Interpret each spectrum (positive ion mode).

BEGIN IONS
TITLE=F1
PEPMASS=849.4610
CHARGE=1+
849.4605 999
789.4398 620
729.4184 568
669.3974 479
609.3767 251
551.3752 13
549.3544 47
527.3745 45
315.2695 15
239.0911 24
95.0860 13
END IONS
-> Likely formula C43H70O15 ([M+Na]+, ion C43H70NaO15+). Retention time: 471 s.
Assigned peaks: 527.3745 C33H51O5+; 549.3544 C33H50NaO5+; 609.3767 C35H54NaO7+; 669.3974 C37H58NaO9+; 789.4398 C41H66NaO13+; 849.4605 C43H70NaO15+ precursor

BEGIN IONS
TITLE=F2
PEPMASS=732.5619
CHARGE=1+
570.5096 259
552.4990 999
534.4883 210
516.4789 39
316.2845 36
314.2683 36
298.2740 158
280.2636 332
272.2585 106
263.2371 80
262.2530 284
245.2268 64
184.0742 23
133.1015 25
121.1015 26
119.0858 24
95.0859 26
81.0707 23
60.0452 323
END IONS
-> Likely formula C40H77NO10 ([M+H]+, ion C40H78NO10+). Likely class: Sphingolipids. Retention time: 465 s.
Assigned peaks: 60.0452 C2H6NO+; 245.2268 C18H29+; 262.2530 C18H32N+; 263.2371 C18H31O+; 272.2585 C16H34NO2+; 280.2636 C18H34NO+; 298.2740 C18H36NO2+; 534.4883 C34H64NO3+; 552.4990 C34H66NO4+; 570.5096 C34H68NO5+

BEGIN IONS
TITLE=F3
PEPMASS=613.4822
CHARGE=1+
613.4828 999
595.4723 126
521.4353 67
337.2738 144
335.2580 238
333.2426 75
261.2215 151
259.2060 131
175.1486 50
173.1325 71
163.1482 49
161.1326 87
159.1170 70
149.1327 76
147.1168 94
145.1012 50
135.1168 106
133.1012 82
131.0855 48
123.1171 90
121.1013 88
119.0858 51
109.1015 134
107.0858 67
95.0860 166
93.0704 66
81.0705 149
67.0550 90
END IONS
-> Likely formula C39H64O5 ([M+H]+, ion C39H65O5+). Likely class: Glycerolipids. Retention time: 464 s.
Assigned peaks: 67.0550 C5H7+; 81.0705 C6H9+; 93.0704 C7H9+; 95.0860 C7H11+; 107.0858 C8H11+; 109.1015 C8H13+; 119.0858 C9H11+; 121.1013 C9H13+; 123.1171 C9H15+; 131.0855 C10H11+; 133.1012 C10H13+; 135.1168 C10H15+; 145.1012 C11H13+; 147.1168 C11H15+; 149.1327 C11H17+; 159.1170 C12H15+; 161.1326 C12H17+; 163.1482 C12H19+; 173.1325 C13H17+; 175.1486 C13H19+; 259.2060 C18H27O+; 261.2215 C18H29O+; 333.2426 C21H33O3+; 335.2580 C21H35O3+; 337.2738 C21H37O3+; 521.4353 C36H57O2+; 595.4723 C39H63O4+; 613.4828 C39H65O5+ precursor

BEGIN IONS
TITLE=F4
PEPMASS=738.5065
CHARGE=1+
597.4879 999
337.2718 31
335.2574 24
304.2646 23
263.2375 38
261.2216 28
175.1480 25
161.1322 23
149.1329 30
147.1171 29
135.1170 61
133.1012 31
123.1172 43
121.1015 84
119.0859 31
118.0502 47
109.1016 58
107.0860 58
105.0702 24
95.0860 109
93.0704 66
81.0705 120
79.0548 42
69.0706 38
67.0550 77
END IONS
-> PE 36:5, C41H72NO8P, [M+H]+; phosphatidylethanolamine by its class-specific fragments. Only the total of carbons and double bonds is known. Retention time: 470 s.
Assigned peaks: 67.0550 C5H7+; 79.0548 C6H7+; 81.0705 C6H9+; 93.0704 C7H9+; 95.0860 C7H11+; 107.0860 C8H11+; 109.1016 C8H13+; 118.0502 C4H8NO3+; 121.1015 C9H13+; 123.1172 C9H15+; 135.1170 C10H15+; 597.4879 C39H65O4+

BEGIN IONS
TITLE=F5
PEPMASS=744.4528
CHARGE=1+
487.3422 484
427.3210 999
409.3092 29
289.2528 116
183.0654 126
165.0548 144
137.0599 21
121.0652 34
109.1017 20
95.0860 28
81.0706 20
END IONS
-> Likely formula C38H62O13 ([M+NH4]+, ion C38H66NO13+). Retention time: 481 s.
Assigned peaks: 165.0548 C9H9O3+; 183.0654 C9H11O4+; 289.2528 C20H33O+; 427.3210 C28H43O3+; 487.3422 C30H47O5+

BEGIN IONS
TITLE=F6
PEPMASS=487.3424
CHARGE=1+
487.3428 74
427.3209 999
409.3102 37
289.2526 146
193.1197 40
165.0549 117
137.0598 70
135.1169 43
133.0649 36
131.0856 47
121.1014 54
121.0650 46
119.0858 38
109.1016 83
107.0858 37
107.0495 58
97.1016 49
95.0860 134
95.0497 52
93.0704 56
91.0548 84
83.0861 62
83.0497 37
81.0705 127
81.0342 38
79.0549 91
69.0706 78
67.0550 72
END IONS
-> The ion is C30H47O5+. Retention time: 481 s.
Assigned peaks: 67.0550 C5H7+; 69.0706 C5H9+; 79.0549 C6H7+; 81.0705 C6H9+; 83.0861 C6H11+; 91.0548 C7H7+; 93.0704 C7H9+; 95.0497 C6H7O+; 95.0860 C7H11+; 97.1016 C7H13+; 107.0495 C7H7O+; 109.1016 C8H13+; 121.0650 C8H9O+; 121.1014 C9H13+; 131.0856 C10H11+; 135.1169 C10H15+; 137.0598 C8H9O2+; 165.0549 C9H9O3+; 289.2526 C20H33O+; 427.3209 C28H43O3+; 487.3428 C30H47O5+ precursor

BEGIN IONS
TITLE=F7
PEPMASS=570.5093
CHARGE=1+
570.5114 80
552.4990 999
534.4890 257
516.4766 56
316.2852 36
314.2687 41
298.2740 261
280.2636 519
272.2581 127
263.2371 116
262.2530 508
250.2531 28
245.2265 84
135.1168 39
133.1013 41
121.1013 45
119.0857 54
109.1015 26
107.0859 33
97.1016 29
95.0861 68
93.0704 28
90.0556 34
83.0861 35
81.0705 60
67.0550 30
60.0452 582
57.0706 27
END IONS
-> The ion is C34H68NO5+. Retention time: 469 s.
Assigned peaks: 60.0452 C2H6NO+; 81.0705 C6H9+; 95.0861 C7H11+; 119.0857 C9H11+; 121.1013 C9H13+; 133.1013 C10H13+; 245.2265 C18H29+; 262.2530 C18H32N+; 263.2371 C18H31O+; 272.2581 C16H34NO2+; 280.2636 C18H34NO+; 298.2740 C18H36NO2+; 314.2687 C18H36NO3+; 516.4766 C34H62NO2+; 534.4890 C34H64NO3+; 552.4990 C34H66NO4+; 570.5114 C34H68NO5+ precursor

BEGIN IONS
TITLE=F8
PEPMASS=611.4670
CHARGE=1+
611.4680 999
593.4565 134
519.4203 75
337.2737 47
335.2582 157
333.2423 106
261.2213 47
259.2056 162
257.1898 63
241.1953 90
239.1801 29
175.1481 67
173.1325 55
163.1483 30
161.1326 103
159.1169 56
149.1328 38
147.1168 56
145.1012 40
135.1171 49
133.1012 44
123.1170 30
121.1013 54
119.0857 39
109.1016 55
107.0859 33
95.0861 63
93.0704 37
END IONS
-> The ion is C39H63O5+. Retention time: 464 s.
Assigned peaks: 93.0704 C7H9+; 95.0861 C7H11+; 107.0859 C8H11+; 109.1016 C8H13+; 119.0857 C9H11+; 121.1013 C9H13+; 123.1170 C9H15+; 133.1012 C10H13+; 135.1171 C10H15+; 145.1012 C11H13+; 147.1168 C11H15+; 149.1328 C11H17+; 159.1169 C12H15+; 161.1326 C12H17+; 163.1483 C12H19+; 173.1325 C13H17+; 175.1481 C13H19+; 239.1801 C18H23+; 241.1953 C18H25+; 257.1898 C18H25O+; 259.2056 C18H27O+; 261.2213 C18H29O+; 333.2423 C21H33O3+; 335.2582 C21H35O3+; 337.2737 C21H37O3+; 519.4203 C36H55O2+; 593.4565 C39H61O4+; 611.4680 C39H63O5+ precursor

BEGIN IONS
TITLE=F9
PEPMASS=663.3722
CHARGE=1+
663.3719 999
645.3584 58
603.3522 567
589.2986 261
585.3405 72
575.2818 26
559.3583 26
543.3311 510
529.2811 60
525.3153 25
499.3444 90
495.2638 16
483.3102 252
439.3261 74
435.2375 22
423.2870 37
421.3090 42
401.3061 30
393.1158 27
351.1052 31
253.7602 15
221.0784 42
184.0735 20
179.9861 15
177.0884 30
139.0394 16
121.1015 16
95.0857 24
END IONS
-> Likely formula C34H56O11 ([M+Na]+, ion C34H56NaO11+). Retention time: 477 s.
Assigned peaks: 95.0857 C7H11+; 177.0884 C9H14NaO2+; 221.0784 C10H14NaO4+; 351.1052 C15H20NaO8+; 393.1158 C17H22NaO9+; 401.3061 C26H41O3+; 421.3090 C27H42NaO2+; 423.2870 C26H40NaO3+; 439.3261 C22H47O8+; 483.3102 C28H44NaO5+; 499.3444 C31H47O5+; 559.3583 C31H52NaO7+; 575.2818 C29H44NaO10+; 589.2986 C30H46NaO10+; 645.3584 C34H54NaO10+; 663.3719 C34H56NaO11+ precursor

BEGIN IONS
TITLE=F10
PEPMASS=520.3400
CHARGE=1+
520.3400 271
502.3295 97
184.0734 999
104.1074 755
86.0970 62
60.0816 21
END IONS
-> [M+H]+ of LPC 18:2, C26H50NO7P (rule-based lipid annotation). Double-bond position and branching are not determined. Retention time: 472 s.
Assigned peaks: 86.0970 C5H12N+; 104.1074 C5H14NO+; 184.0734 C5H15NO4P+; 502.3295 C26H49NO6P+; 520.3400 C26H51NO7P+ precursor

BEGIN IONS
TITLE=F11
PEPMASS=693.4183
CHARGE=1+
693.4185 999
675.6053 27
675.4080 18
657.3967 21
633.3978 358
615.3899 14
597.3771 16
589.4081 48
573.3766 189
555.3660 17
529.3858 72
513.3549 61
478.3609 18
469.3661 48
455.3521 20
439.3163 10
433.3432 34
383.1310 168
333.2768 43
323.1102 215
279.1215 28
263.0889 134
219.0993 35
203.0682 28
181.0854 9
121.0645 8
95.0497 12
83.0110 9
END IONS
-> Likely formula C36H62O11 ([M+Na]+, ion C36H62NaO11+). Retention time: 477 s.
Assigned peaks: 203.0682 C10H12NaO3+; 219.0993 C11H16NaO3+; 263.0889 C12H16NaO5+; 323.1102 C14H20NaO7+; 333.2768 C20H38NaO2+; 383.1310 C16H24NaO9+; 433.3432 C29H46NaO+; 513.3549 C30H50NaO5+; 529.3858 C31H54NaO5+; 633.3978 C34H58NaO9+; 675.4080 C36H60NaO10+; 693.4185 C36H62NaO11+ precursor

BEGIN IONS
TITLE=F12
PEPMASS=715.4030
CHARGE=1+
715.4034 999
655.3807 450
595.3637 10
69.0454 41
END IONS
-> Likely formula C38H60O11 ([M+Na]+, ion C38H60NaO11+). Retention time: 475 s.
Assigned peaks: 655.3807 C36H56NaO9+; 715.4034 C38H60NaO11+ precursor
Possible structures for C38H60O11 [M+Na]+ (probability): CC(=O)OC(C)(C)C=CC(=O)C(C)C1C(O)CC2(C)C3CC=C4C(CC(OC5OC(CO)C(O)C(O)C5O)C(O)C4(C)C)C3(C)CCC12C (7%); CC(=O)OC(C)(C)C1OC23OC1CC(C)C2C1(C)CCC24CC25CCC(OC2OC(CO)C(O)C(O)C2O)C(C)(C)C5CCC4C1(C)C3O (4%); CC(=O)OC(C)(C)C=CC(=O)C(C)(O)C1C(O)CC2(C)C3CC=C4C(CC(C5OC(CO)C(O)C(O)C5O)C(O)C4(C)C)C3(C)CCC12C (4%); something else (85%)

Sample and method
Source: Betula populifolia
Acquired on: Orbitrap Fusion
Setting: botanical garden, adult live plants
Material: stem
Dataset: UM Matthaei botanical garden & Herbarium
Keywords: Plant peptides
Repository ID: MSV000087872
